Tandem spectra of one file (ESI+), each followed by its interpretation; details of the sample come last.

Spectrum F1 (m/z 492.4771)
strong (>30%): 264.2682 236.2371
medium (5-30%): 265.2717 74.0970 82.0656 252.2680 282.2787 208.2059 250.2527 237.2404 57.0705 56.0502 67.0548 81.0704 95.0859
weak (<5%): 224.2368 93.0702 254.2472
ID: ceramide; Cer 32:1;O2; C32H63NO3; [M+H-H2O]+. Observed at 736 s.
Assigned peaks: 56.0502 C3H6N+; 57.0705 C4H9+; 67.0548 C5H7+; 74.0970 C4H12N+; 81.0704 C6H9+; 82.0656 C5H8N+; 93.0702 C7H9+; 95.0859 C7H11+; 208.2059 C14H26N+; 224.2368 C15H30N+; 236.2371 C16H30N+; 250.2527 C17H32N+; 252.2680 C17H34N+; 254.2472 C16H32NO+; 264.2682 C18H34N+; 282.2787 C18H36NO+

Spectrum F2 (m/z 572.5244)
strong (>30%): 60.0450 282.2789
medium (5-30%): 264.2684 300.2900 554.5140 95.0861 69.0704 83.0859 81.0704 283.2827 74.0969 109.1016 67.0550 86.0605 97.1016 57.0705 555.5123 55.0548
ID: Likely formula C34H69NO5 ([M+H]+, ion C34H70NO5+). Class: Sphingolipids. Observed at 735 s.
Assigned peaks: 55.0548 C4H7+; 57.0705 C4H9+; 60.0450 C2H6NO+; 67.0550 C5H7+; 69.0704 C5H9+; 74.0969 C4H12N+; 81.0704 C6H9+; 83.0859 C6H11+; 86.0605 C4H8NO+; 95.0861 C7H11+; 97.1016 C7H13+; 109.1016 C8H13+; 264.2684 C18H34N+; 282.2789 C18H36NO+; 300.2900 C18H38NO2+; 554.5140 C34H68NO4+ loss of H2O

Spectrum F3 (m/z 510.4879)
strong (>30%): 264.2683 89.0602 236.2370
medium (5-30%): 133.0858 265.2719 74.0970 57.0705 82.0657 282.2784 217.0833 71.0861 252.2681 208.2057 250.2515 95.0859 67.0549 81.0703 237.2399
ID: Lipid: Cer 32:1;O2 (C32H63NO3, [M+H]+). Observed at 736 s.
Assigned peaks: 57.0705 C4H9+; 67.0549 C5H7+; 71.0861 C5H11+; 74.0970 C4H12N+; 81.0703 C6H9+; 82.0657 C5H8N+; 95.0859 C7H11+; 208.2057 C14H26N+; 236.2370 C16H30N+; 252.2681 C17H34N+; 264.2683 C18H34N+

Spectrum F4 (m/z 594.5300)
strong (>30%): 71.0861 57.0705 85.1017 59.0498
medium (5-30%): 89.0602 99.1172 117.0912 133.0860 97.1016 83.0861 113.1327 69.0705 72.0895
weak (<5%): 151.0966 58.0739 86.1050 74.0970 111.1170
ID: Likely formula C33H68O7 ([M+NH4]+, ion C33H72NO7+). Observed at 719 s.
Possible structures for C33H68O7 [M+NH4]+ (probability): CCCCCCCCCCCCCCCOCC(C)OCC(C)OCC(C)OCC(C)OCC(C)OCC(C)O (in silico): 0.18; something else: 0.82
Assigned peaks: 57.0705 C4H9+; 59.0498 C3H7O+; 69.0705 C5H9+; 71.0861 C5H11+; 83.0861 C6H11+; 85.1017 C6H13+; 97.1016 C7H13+; 99.1172 C7H15+; 111.1170 C8H15+; 113.1327 C8H17+; 117.0912 C6H13O2+; 151.0966 C6H15O4+

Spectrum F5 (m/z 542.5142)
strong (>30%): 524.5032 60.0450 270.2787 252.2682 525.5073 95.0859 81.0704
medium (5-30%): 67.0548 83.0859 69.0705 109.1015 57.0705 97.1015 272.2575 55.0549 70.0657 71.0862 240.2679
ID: Likely formula C33H67NO4 ([M+H]+, ion C33H68NO4+). Observed at 738 s.
Assigned peaks: 55.0549 C4H7+; 57.0705 C4H9+; 60.0450 C2H6NO+; 67.0548 C5H7+; 69.0705 C5H9+; 70.0657 C4H8N+; 71.0862 C5H11+; 81.0704 C6H9+; 83.0859 C6H11+; 95.0859 C7H11+; 97.1015 C7H13+; 109.1015 C8H13+; 240.2679 C16H34N+; 252.2682 C17H34N+; 270.2787 C17H36NO+; 524.5032 C33H66NO3+ loss of H2O

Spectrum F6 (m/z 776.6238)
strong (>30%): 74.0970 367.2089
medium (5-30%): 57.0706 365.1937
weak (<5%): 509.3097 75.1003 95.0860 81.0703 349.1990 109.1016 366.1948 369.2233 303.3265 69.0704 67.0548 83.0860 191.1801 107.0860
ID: Not annotated. Observed at 729 s.

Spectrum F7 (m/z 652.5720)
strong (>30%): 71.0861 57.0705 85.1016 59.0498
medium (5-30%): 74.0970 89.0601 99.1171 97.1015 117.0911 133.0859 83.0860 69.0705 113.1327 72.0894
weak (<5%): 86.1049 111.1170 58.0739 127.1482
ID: Likely formula C36H74O8 ([M+NH4]+, ion C36H78NO8+). Class: Organooxygen compounds. Observed at 741 s.
Assigned peaks: 57.0705 C4H9+; 59.0498 C3H7O+; 69.0705 C5H9+; 71.0861 C5H11+; 83.0860 C6H11+; 85.1016 C6H13+; 97.1015 C7H13+; 99.1171 C7H15+; 111.1170 C8H15+; 113.1327 C8H17+; 117.0911 C6H13O2+

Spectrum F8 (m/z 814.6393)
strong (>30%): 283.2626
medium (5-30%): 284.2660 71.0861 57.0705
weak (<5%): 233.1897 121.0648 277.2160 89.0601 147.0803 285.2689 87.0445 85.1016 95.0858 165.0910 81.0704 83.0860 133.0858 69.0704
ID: Likely formula C46H84O10 ([M+NH4]+, ion C46H88NO10+). Observed at 745 s.
Possible structures for C46H84O10 [M+NH4]+ (probability): CCCCCCCCCCCCCCCC(=O)OCCOCCOCCOCCOCCOCCOCCOCCOc1ccc(CCCCCCCC)cc1: 0.45; something else: 0.55
Assigned peaks: 57.0705 C4H9+; 71.0861 C5H11+; 121.0648 C8H9O+; 233.1897 C16H25O+; 283.2626 C18H35O2+

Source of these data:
Source given for the study: environmental samples
Acquired on: Q Exactive HF
Preparation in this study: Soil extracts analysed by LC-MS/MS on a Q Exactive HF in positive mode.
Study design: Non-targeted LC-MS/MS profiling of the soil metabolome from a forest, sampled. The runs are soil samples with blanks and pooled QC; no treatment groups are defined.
Setting: forest
Material: forest soil
Method: positive mode LC-MS/MS, Q Exactive HF
Project: Tuebingen Forest Soil Meta-Metabolome
